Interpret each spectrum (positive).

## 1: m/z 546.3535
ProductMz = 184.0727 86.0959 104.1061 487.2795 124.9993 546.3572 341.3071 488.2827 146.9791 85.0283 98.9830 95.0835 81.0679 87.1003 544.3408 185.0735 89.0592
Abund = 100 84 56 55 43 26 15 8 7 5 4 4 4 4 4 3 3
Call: Composition C26H54NNaO7P+; not identified further. Class: Glycerophospholipids. Retention 3.3 min.
Peak assignments: 487.2795: C23H45NaO7P+ loss of C3H9N; 104.1061: C5H14NO+; 86.0959: C5H12N+; 85.0283: C4H5O2+

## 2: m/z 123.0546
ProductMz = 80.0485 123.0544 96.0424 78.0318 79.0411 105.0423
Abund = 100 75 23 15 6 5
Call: Best structure, with high confidence: Nicotinamide, NC(=O)c1cccnc1 (C6H6N2O, [M+H]+). Class: Pyridines and derivatives. Retention 3.3 min.
Peak assignments: 123.0544: C6H7N2O+ (precursor); 96.0424: C5H6NO+ loss of HCN; 80.0485: C5H6N+ loss of HNCO; 78.0318: C5H4N+ loss of CH3NO
Chance of each structure for C6H6N2O [M+H]+: 0.90 Nicotinamide, NC(=O)c1cccnc1; 0.10 not listed

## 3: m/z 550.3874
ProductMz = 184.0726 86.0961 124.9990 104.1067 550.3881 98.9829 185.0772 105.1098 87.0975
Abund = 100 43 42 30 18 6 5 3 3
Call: Level 3: LPC 20:1 | C28H56NO7P | [M+H]+. The chain is known only by its carbons and double bonds. Retention 3.3 min.
Peak assignments: 550.3881: C28H57NO7P+ (precursor); 104.1067: C5H14NO+; 98.9829: H4O4P+; 86.0961: C5H12N+

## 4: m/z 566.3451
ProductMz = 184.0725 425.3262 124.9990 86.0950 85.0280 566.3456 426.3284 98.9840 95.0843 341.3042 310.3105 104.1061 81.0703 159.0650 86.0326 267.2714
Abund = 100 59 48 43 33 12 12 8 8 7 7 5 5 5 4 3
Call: Composition C27H53NO9P+; not identified further. Retention 3.3 min.
Peak assignments: 566.3456: C27H53NO9P+ (precursor); 425.3262: C25H45O5+; 341.3042: C21H41O3+; 310.3105: C20H40NO+; 159.0650: C7H11O4+; 104.1061: C5H14NO+; 98.9840: H4O4P+; 95.0843: C7H11+; 86.0950: C5H12N+; 85.0280: C4H5O2+; 81.0703: C6H9+

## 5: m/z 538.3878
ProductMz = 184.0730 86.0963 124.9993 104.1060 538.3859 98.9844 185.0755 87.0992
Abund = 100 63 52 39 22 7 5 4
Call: Fragments are those of a lysophosphatidylcholine. Mass fits LPC 19:0, C27H56NO7P, as [M+H]+. Retention 3.4 min.
Peak assignments: 538.3859: C27H57NO7P+ (precursor); 104.1060: C5H14NO+; 98.9844: H4O4P+; 86.0963: C5H12N+

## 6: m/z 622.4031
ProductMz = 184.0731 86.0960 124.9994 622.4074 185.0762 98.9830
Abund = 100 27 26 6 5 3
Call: Ion C31H61NO9P+, likely [M]+ of C31H61NO9P; structure open. Retention 3.4 min.
Peak assignments: 622.4074: C31H61NO9P+ (precursor); 86.0960: C5H12N+

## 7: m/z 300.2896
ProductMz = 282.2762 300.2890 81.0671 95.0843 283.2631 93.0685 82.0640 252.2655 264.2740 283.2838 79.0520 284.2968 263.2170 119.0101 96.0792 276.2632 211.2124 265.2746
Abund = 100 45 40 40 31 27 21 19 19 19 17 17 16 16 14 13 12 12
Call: Composition C18H38NO2+; not identified further. Retention 3.5 min.
Peak assignments: 300.2890: C18H38NO2+ (precursor); 283.2631: C18H35O2+ loss of NH3; 282.2762: C18H36NO+ loss of H2O; 252.2655: C17H34N+ loss of CH4O2; 96.0792: C6H10N+; 95.0843: C7H11+; 93.0685: C7H9+; 82.0640: C5H8N+

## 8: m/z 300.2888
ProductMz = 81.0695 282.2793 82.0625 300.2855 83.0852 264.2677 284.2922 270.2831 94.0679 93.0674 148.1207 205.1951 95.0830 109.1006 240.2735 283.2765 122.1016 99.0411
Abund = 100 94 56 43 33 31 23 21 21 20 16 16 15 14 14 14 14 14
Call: Composition C18H38NO2+; not identified further. Retention 3.5 min.
Peak assignments: 300.2855: C18H38NO2+ (precursor); 282.2793: C18H36NO+ loss of H2O; 264.2677: C18H34N+ loss of 2 H2O; 205.1951: C15H25+ loss of C3H13NO2; 109.1006: C8H13+; 83.0852: C6H11+; 81.0695: C6H9+

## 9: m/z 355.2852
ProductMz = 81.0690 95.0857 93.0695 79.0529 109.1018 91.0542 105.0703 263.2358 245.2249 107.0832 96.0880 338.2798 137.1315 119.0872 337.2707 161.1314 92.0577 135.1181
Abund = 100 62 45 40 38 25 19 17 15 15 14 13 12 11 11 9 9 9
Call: Ion formula probably C21H39O4+. Retention 3.5 min.
Peak assignments: 337.2707: C21H37O3+ loss of H2O; 263.2358: C18H31O+ loss of C3H8O3; 245.2249: C18H29+; 161.1314: C12H17+; 137.1315: C10H17+; 109.1018: C8H13+; 105.0703: C8H9+; 95.0857: C7H11+; 93.0695: C7H9+; 91.0542: C7H7+; 81.0690: C6H9+; 79.0529: C6H7+

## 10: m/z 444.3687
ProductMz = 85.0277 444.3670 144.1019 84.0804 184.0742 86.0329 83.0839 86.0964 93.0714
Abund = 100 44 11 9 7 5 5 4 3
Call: Lipid: CAR 18:0;O (C25H49NO5, [M+H]+). Retention 3.5 min.
Peak assignments: 444.3670: C25H50NO5+ (precursor); 144.1019: C7H14NO2+; 86.0964: C5H12N+; 85.0277: C4H5O2+; 84.0804: C5H10N+; 83.0839: C6H11+

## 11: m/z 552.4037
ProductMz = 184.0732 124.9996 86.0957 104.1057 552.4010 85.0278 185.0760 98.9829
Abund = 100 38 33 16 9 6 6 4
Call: Fragments are those of a lysophosphatidylcholine. Mass fits LPC 20:0, C28H58NO7P, as [M+H]+. Branching and the place of the chain on the backbone are not determined. Retention 3.5 min.
Peak assignments: 104.1057: C5H14NO+; 86.0957: C5H12N+; 85.0278: C4H5O2+

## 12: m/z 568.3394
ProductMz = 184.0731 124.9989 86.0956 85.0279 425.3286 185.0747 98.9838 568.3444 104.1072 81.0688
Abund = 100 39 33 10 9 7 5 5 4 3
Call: [M+H]+ of LPC 22:6, C30H50NO7P (rule-based lipid annotation). The chain is known only by its carbons and double bonds. Retention 3.5 min.
Peak assignments: 104.1072: C5H14NO+; 98.9838: H4O4P+; 86.0956: C5H12N+; 85.0279: C4H5O2+

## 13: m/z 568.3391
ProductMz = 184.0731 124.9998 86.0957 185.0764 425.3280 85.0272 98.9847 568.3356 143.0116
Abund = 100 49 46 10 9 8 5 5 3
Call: Level 3: LPC 22:6 | C30H50NO7P | [M+H]+. Double-bond position and branching are not determined. Retention 3.6 min.
Peak assignments: 568.3356: C30H51NO7P+ (precursor); 98.9847: H4O4P+; 86.0957: C5H12N+; 85.0272: C4H5O2+

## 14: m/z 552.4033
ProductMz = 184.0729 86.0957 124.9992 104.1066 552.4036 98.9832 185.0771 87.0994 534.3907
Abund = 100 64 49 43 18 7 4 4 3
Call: Fragments are those of a lysophosphatidylcholine. Mass fits LPC 20:0, C28H58NO7P, as [M+H]+. The spectrum gives chain length, not branching or attachment site. Retention 3.6 min.
Peak assignments: 552.4036: C28H59NO7P+ (precursor); 104.1066: C5H14NO+; 98.9832: H4O4P+; 86.0957: C5H12N+

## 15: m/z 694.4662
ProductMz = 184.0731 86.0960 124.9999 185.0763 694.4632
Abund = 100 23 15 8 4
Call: [M]+ of PC 27:1;O2, C35H69NO10P. Retention 3.6 min.
Peak assignments: 694.4632: C35H69NO10P+ (precursor); 86.0960: C5H12N+

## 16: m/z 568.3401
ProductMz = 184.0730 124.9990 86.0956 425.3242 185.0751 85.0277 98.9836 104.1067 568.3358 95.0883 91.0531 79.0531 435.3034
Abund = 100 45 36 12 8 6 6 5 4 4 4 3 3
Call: Lipid: LPC 22:6 (C30H50NO7P, [M+H]+). Retention 3.7 min.
Peak assignments: 568.3358: C30H51NO7P+ (precursor); 104.1067: C5H14NO+; 98.9836: H4O4P+; 86.0956: C5H12N+; 85.0277: C4H5O2+

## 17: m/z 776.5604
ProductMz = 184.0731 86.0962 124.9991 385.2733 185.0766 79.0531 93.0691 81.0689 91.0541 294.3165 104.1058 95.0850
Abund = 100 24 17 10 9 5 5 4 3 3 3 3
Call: Composition C45H79NO7P+; not identified further. Class: Glycerophospholipids. Retention 3.8 min.
Peak assignments: 385.2733: C25H37O3+; 93.0691: C7H9+; 86.0962: C5H12N+; 79.0531: C6H7+

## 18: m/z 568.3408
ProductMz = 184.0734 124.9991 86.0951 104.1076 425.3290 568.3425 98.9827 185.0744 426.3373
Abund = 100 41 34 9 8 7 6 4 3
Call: lysophosphatidylcholine; LPC 22:6; C30H50NO7P; [M+H]+. The chain is known only by its carbons and double bonds. Retention 3.8 min.
Peak assignments: 104.1076: C5H14NO+; 98.9827: H4O4P+; 86.0951: C5H12N+

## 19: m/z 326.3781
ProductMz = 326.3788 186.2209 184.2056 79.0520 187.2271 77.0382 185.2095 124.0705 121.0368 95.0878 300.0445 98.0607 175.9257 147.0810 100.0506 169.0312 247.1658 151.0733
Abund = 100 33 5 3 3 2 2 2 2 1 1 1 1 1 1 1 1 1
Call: Didecyl-dimethylammonium, CCCCCCCCCC[N+](C)(C)CCCCCCCCCC or a close isomer (C22H48N, [M]+). Retention 3.8 min.
Peak assignments: 326.3788: C22H48N+ (precursor); 186.2209: C12H28N+; 184.2056: C12H26N+
Chance of each structure for C22H48N [M]+: 0.33 Didecyl-dimethylammonium, CCCCCCCCCC[N+](C)(C)CCCCCCCCCC; 0.67 not listed

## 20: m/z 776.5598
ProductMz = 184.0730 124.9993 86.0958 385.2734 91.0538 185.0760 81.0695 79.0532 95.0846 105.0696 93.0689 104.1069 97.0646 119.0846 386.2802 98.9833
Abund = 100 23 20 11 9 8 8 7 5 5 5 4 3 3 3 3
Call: Composition C45H79NO7P+; not identified further. Class: Glycerophospholipids. Retention 3.8 min.
Peak assignments: 385.2734: C25H37O3+; 105.0696: C8H9+; 104.1069: C5H14NO+; 95.0846: C7H11+; 93.0689: C7H9+; 91.0538: C7H7+; 86.0958: C5H12N+; 81.0695: C6H9+; 79.0532: C6H7+

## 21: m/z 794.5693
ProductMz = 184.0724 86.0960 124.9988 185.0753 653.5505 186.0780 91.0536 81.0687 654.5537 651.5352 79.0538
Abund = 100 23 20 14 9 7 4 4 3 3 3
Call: Composition C45H81NO8P+; not identified further. Class: Glycerophospholipids. Retention 3.8 min.
Peak assignments: 653.5505: C43H73O4+; 91.0536: C7H7+; 86.0960: C5H12N+; 81.0687: C6H9+

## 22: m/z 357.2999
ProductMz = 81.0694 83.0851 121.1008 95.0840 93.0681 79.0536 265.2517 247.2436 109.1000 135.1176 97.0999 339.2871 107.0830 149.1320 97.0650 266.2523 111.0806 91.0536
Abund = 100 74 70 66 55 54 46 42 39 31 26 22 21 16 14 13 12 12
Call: Tentative: MG 18:1 (C21H40O4, [M+H]+). Class: monoacylglycerol. Retention 3.8 min.
Peak assignments: 339.2871: C21H39O3+ loss of H2O; 265.2517: C18H33O+ loss of C3H8O3; 149.1320: C11H17+; 121.1008: C9H13+; 111.0806: C7H11O+; 109.1000: C8H13+; 97.0999: C7H13+; 97.0650: C6H9O+; 95.0840: C7H11+; 93.0681: C7H9+; 83.0851: C6H11+; 81.0694: C6H9+; 79.0536: C6H7+

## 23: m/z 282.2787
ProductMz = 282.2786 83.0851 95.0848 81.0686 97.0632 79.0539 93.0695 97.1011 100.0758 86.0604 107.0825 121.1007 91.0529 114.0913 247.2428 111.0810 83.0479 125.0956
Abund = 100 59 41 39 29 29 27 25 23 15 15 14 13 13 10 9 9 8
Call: [M+H]+ of C18H35NO. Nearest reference: FA 18:1 amide; the fit is partial. Class: fatty acid amide. Retention 3.9 min.
Peak assignments: 282.2786: C18H36NO+ (precursor); 247.2428: C18H31+ loss of H2O + NH3; 125.0956: C8H13O+; 121.1007: C9H13+; 114.0913: C6H12NO+; 100.0758: C5H10NO+; 97.1011: C7H13+; 95.0848: C7H11+; 93.0695: C7H9+; 86.0604: C4H8NO+; 83.0851: C6H11+; 81.0686: C6H9+; 79.0539: C6H7+

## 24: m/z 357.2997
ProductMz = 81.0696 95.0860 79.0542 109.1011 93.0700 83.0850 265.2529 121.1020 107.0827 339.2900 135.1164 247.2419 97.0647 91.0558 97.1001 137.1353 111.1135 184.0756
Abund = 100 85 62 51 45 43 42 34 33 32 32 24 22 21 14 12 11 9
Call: C21H40O4, [M+H]+: MG 18:1 or an isomer (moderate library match). The chain is known only by its carbons and double bonds. Class: monoacylglycerol. Retention 3.9 min.
Peak assignments: 339.2900: C21H39O3+ loss of H2O; 265.2529: C18H33O+ loss of C3H8O3; 247.2419: C18H31+; 135.1164: C10H15+; 109.1011: C8H13+; 97.1001: C7H13+; 97.0647: C6H9O+; 95.0860: C7H11+; 93.0700: C7H9+; 83.0850: C6H11+; 81.0696: C6H9+; 79.0542: C6H7+

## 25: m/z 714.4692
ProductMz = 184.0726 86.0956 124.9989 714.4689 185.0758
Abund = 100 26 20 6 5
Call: Composition C38H69NO9P+; not identified further. Class: Glycerophospholipids. Retention 3.9 min.
Peak assignments: 714.4689: C38H69NO9P+ (precursor); 86.0956: C5H12N+

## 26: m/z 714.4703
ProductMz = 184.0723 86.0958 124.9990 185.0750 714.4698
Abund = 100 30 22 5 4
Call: Composition C38H69NO9P+; not identified further. Class: Glycerophospholipids. Retention 3.9 min.
Peak assignments: 714.4698: C38H69NO9P+ (precursor); 86.0958: C5H12N+

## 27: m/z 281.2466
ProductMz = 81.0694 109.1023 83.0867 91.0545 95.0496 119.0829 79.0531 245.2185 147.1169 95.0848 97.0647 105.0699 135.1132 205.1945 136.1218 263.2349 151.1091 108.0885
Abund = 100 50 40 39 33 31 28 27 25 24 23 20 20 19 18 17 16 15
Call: Composition C18H33O2+; not identified further. Retention 4.0 min.
Peak assignments: 263.2349: C18H31O+ loss of H2O; 205.1945: C15H25+ loss of C3H8O2; 147.1169: C11H15+; 105.0699: C8H9+; 97.0647: C6H9O+; 95.0848: C7H11+; 95.0496: C6H7O+; 91.0545: C7H7+; 81.0694: C6H9+; 79.0531: C6H7+

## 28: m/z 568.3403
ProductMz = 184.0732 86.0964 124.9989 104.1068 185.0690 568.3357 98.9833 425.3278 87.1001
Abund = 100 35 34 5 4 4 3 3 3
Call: Fragments are those of a lysophosphatidylcholine. Mass fits LPC 22:6, C30H50NO7P, as [M+H]+. Double-bond position and branching are not determined. Retention 4.0 min.
Peak assignments: 568.3357: C30H51NO7P+ (precursor); 104.1068: C5H14NO+; 86.0964: C5H12N+

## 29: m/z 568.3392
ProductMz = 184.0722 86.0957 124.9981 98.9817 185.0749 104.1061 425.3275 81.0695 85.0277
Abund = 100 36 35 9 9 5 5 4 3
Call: LPC 22:6, C30H50NO7P, [M+H]+; lysophosphatidylcholine by its class-specific fragments. Retention 4.0 min.
Peak assignments: 104.1061: C5H14NO+; 86.0957: C5H12N+

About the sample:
Source: Mus musculus
Mass spectrometer: maXis
Run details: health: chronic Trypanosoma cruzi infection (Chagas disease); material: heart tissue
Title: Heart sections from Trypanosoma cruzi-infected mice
